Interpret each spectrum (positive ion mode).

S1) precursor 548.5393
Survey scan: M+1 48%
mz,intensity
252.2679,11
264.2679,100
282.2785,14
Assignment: Head-group and chain ions give ceramide: Cer 18:1;O2/18:0, C36H71NO3, [M+H-H2O]+. Double-bond positions are not determined. RT 1225 s. CE 27.5.
Annotated peaks: m/z 282.2785 C18H36NO+; m/z 264.2679 C18H34N+; m/z 252.2679 C17H34N+

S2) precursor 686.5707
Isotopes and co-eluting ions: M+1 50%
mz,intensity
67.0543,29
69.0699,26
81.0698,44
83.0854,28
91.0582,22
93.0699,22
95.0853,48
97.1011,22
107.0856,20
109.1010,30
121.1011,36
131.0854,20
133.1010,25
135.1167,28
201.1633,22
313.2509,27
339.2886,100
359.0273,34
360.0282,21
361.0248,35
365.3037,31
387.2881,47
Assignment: The ion is C43H76NO5+. Class: Glycerolipids. Estimated probability 0.99. RT 1227 s. CE 27.5.
Annotated peaks: m/z 387.2881 C25H39O3+; m/z 365.3037 C23H41O3+; m/z 339.2886 C21H39O3+; m/z 201.1633 C15H21+; m/z 135.1167 C10H15+; m/z 133.1010 C10H13+; m/z 131.0854 C10H11+; m/z 121.1011 C9H13+; m/z 109.1010 C8H13+; m/z 107.0856 C8H11+; m/z 97.1011 C7H13+; m/z 95.0853 C7H11+; m/z 93.0699 C7H9+; m/z 83.0854 C6H11+; m/z 81.0698 C6H9+; m/z 69.0699 C5H9+; m/z 67.0543 C5H7+

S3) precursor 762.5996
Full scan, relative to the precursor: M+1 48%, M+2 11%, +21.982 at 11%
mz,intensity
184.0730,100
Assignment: C42H85NO8P+; most likely C42H84NO8P as [M+H]+. No structure assigned. Class: Glycerophospholipids. Estimated probability 1.00. RT 1231 s. CE 27.5.

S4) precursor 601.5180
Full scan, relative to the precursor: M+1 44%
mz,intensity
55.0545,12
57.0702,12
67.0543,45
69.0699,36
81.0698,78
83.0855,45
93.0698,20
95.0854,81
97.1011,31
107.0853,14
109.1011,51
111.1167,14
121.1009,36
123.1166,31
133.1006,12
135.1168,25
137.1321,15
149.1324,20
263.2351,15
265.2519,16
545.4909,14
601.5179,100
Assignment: The ion is C39H69O4+. Class: Glycerolipids. Estimated probability 1.00. RT 1230 s. CE 27.5.
Annotated peaks: m/z 601.5179 C39H69O4+ (precursor); m/z 545.4909 C36H65O3+ (C3H4O lost); m/z 265.2519 C18H33O+; m/z 149.1324 C11H17+; m/z 137.1321 C10H17+; m/z 135.1168 C10H15+; m/z 133.1006 C10H13+; m/z 123.1166 C9H15+; m/z 121.1009 C9H13+; m/z 111.1167 C8H15+; m/z 109.1011 C8H13+; m/z 107.0853 C8H11+; m/z 97.1011 C7H13+; m/z 95.0854 C7H11+; m/z 93.0698 C7H9+; m/z 83.0855 C6H11+; m/z 81.0698 C6H9+; m/z 69.0699 C5H9+; m/z 67.0543 C5H7+; m/z 57.0702 C4H9+; m/z 55.0545 C4H7+

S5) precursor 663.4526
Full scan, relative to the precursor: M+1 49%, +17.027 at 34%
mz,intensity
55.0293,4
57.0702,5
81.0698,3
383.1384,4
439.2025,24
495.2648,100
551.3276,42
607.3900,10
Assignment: Putatively Tris(2,4-di-tert-butylphenyl)phosphate (C42H63O4P, [M+H]+): CC(C)(C)c1ccc(OP(=O)(Oc2ccc(C(C)(C)C)cc2C(C)(C)C)Oc2ccc(C(C)(C)C)cc2C(C)(C)C)c(C(C)(C)C)c1. (Organic acids and derivatives > Organic phosphoric acids and derivatives). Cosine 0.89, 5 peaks. RT 1224 s. CE 27.5.
Annotated peaks: m/z 607.3900 C38H56O4P+ (C4H8 lost); m/z 551.3276 C34H48O4P+; m/z 495.2648 C30H40O4P+; m/z 439.2025 C26H32O4P+

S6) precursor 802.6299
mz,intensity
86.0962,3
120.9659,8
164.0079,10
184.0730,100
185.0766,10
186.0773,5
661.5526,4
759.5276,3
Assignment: C45H89NO8P+; most likely C45H88NO8P as [M+H]+. No structure assigned. Class: Glycerophospholipids. Estimated probability 0.95. RT 1229 s. CE 27.5.
Annotated peaks: m/z 661.5526 C38H78O6P+

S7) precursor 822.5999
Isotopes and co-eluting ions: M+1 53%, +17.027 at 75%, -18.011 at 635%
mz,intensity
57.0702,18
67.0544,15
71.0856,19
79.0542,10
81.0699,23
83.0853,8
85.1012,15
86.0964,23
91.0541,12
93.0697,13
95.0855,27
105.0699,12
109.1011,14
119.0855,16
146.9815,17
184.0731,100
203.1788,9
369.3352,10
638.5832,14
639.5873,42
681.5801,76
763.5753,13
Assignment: The ion is C47H85NO8P+. Class: Glycerophospholipids. Estimated probability 0.97. RT 1233 s. CE 27.5.
Annotated peaks: m/z 681.5801 C45H77O4+; m/z 369.3352 C23H45O3+; m/z 203.1788 C15H23+; m/z 119.0855 C9H11+; m/z 109.1011 C8H13+; m/z 105.0699 C8H9+; m/z 95.0855 C7H11+; m/z 93.0697 C7H9+; m/z 91.0541 C7H7+; m/z 86.0964 C5H12N+; m/z 85.1012 C6H13+; m/z 83.0853 C6H11+; m/z 81.0699 C6H9+; m/z 79.0542 C6H7+; m/z 71.0856 C5H11+; m/z 67.0544 C5H7+; m/z 57.0702 C4H9+

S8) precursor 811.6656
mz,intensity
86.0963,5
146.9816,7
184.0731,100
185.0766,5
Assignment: Lipid SM 42:3;O2 (C47H91N2O6P, [M+H]+); chains and positions are not fixed. Estimated probability 0.99. RT 1233 s. CE 27.5.
Annotated peaks: m/z 86.0963 C5H12N+

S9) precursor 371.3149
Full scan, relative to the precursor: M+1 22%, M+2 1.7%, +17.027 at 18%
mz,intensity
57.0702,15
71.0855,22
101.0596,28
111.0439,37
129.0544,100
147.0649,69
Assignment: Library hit: Di(2-ethylhexyl) adipate; C22H42O4; [M+H]+; CCCCC(CC)COC(=O)CCCCC(=O)OCC(CC)CCCC. Class: Lipids and lipid-like molecules > Fatty Acyls. RT 1225 s. CE 27.5.
Annotated peaks: m/z 147.0649 C6H11O4+; m/z 129.0544 C6H9O3+; m/z 111.0439 C6H7O2+; m/z 101.0596 C5H9O2+; m/z 71.0855 C5H11+; m/z 57.0702 C4H9+ (piece *CCCC)

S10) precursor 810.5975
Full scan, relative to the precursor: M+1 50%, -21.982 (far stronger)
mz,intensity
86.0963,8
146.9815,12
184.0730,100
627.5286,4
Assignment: C46H85NO8P+; most likely C46H84NO8P as [M+H]+. No structure assigned. Class: Glycerophospholipids. Estimated probability 0.91. RT 1228 s. CE 27.5.
Annotated peaks: m/z 86.0963 C5H12N+

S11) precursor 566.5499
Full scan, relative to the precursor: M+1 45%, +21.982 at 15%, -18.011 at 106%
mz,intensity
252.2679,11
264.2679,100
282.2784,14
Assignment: Cer 18:1;O2/18:0, C36H71NO3, [M+H]+; ceramide by its class-specific fragments. RT 1225 s. CE 27.5.
Annotated peaks: m/z 282.2784 C18H36NO+; m/z 264.2679 C18H34N+; m/z 252.2679 C17H34N+

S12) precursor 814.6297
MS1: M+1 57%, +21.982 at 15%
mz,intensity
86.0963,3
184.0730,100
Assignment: C46H89NO8P+; most likely C46H88NO8P as [M+H]+. No structure assigned. Class: Glycerophospholipids. Estimated probability 1.00. RT 1227 s. CE 27.5.

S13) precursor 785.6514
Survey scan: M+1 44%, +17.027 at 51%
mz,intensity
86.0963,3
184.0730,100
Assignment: C45H90N2O6P+; most likely C45H89N2O6P as [M+H]+. No structure assigned. Estimated probability 0.92. RT 1229 s. CE 27.5.

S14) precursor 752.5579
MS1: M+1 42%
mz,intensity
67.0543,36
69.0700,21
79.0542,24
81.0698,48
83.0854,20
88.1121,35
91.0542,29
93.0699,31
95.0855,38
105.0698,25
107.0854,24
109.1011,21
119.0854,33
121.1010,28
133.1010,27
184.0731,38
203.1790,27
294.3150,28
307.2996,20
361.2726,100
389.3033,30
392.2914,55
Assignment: The ion is C43H79NO7P+. Class: Glycerophospholipids. Estimated probability 0.99. RT 1230 s. CE 27.5.
Annotated peaks: m/z 392.2914 C20H43NO4P+; m/z 389.3033 C25H41O3+; m/z 361.2726 C23H37O3+; m/z 307.2996 C21H39O+; m/z 294.3150 C20H40N+; m/z 203.1790 C15H23+; m/z 133.1010 C10H13+; m/z 121.1010 C9H13+; m/z 119.0854 C9H11+; m/z 109.1011 C8H13+; m/z 107.0854 C8H11+; m/z 105.0698 C8H9+; m/z 95.0855 C7H11+; m/z 93.0699 C7H9+; m/z 91.0542 C7H7+; m/z 88.1121 C5H14N+; m/z 83.0854 C6H11+; m/z 81.0698 C6H9+; m/z 79.0542 C6H7+; m/z 69.0700 C5H9+; m/z 67.0543 C5H7+

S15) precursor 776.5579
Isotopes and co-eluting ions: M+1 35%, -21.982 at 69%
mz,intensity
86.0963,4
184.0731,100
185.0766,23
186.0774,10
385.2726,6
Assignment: The ion is C45H79NO7P+. Class: Glycerophospholipids. Estimated probability 0.95. RT 1226 s. CE 27.5.
Annotated peaks: m/z 385.2726 C25H37O3+

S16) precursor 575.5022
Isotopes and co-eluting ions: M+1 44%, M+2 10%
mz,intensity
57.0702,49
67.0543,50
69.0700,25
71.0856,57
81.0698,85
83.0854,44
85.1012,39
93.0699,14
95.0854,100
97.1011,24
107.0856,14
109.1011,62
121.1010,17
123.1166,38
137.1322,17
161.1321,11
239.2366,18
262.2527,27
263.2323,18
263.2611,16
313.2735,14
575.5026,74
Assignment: The ion is C37H67O4+. Class: Glycerolipids. Estimated probability 1.00. RT 1232 s. CE 27.5.
Annotated peaks: m/z 575.5026 C37H67O4+ (precursor); m/z 313.2735 C19H37O3+; m/z 239.2366 C16H31O+; m/z 161.1321 C12H17+; m/z 137.1322 C10H17+; m/z 123.1166 C9H15+; m/z 121.1010 C9H13+; m/z 109.1011 C8H13+; m/z 107.0856 C8H11+; m/z 97.1011 C7H13+; m/z 95.0854 C7H11+; m/z 93.0699 C7H9+; m/z 85.1012 C6H13+; m/z 83.0854 C6H11+; m/z 81.0698 C6H9+; m/z 71.0856 C5H11+; m/z 69.0700 C5H9+; m/z 67.0543 C5H7+; m/z 57.0702 C4H9+

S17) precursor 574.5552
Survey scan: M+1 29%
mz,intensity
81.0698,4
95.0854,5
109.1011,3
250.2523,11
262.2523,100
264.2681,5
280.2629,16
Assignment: The ion is C38H72NO2+. Class: Fatty Acyls. Estimated probability 1.00. RT 1233 s. CE 27.5.
Annotated peaks: m/z 280.2629 C18H34NO+; m/z 264.2681 C18H34N+; m/z 262.2523 C18H32N+; m/z 250.2523 C17H32N+; m/z 95.0854 C7H11+; m/z 81.0698 C6H9+

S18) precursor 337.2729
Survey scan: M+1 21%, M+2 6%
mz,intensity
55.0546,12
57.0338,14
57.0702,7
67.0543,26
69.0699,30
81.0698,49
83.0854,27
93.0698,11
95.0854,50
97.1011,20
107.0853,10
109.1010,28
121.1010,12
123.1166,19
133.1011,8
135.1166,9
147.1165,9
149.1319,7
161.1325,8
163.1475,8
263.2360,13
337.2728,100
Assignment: The ion is C21H37O3+. Estimated probability 1.00. RT 1228 s. CE 27.5.
Annotated peaks: m/z 337.2728 C21H37O3+ (precursor); m/z 263.2360 C18H31O+ (C3H6O2 lost); m/z 163.1475 C12H19+; m/z 161.1325 C12H17+; m/z 149.1319 C11H17+; m/z 147.1165 C11H15+; m/z 135.1166 C10H15+; m/z 133.1011 C10H13+; m/z 123.1166 C9H15+; m/z 121.1010 C9H13+; m/z 109.1010 C8H13+; m/z 107.0853 C8H11+; m/z 97.1011 C7H13+; m/z 95.0854 C7H11+; m/z 93.0698 C7H9+; m/z 83.0854 C6H11+; m/z 81.0698 C6H9+; m/z 69.0699 C5H9+; m/z 67.0543 C5H7+; m/z 57.0702 C4H9+; m/z 57.0338 C3H5O+; m/z 55.0546 C4H7+

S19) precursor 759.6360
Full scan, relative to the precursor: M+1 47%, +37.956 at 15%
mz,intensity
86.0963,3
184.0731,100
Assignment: Lipid SM 38:1;O2 (C43H87N2O6P, [M+H]+); chains and positions are not fixed. Estimated probability 1.00. RT 1232 s. CE 27.5.

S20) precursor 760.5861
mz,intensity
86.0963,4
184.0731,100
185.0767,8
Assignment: C42H83NO8P+; most likely C42H82NO8P as [M+H]+. No structure assigned. Class: Glycerophospholipids. Estimated probability 0.94. RT 1225 s. CE 27.5.

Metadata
Acquired on: Thermo Q Exactive Orbitrap
Run details: method: positive mode; run type: pooled QC; genotype: CHCHD10 S55L Het; sample source: Heart; material: Heart; treatment: High Fat Diet
Project: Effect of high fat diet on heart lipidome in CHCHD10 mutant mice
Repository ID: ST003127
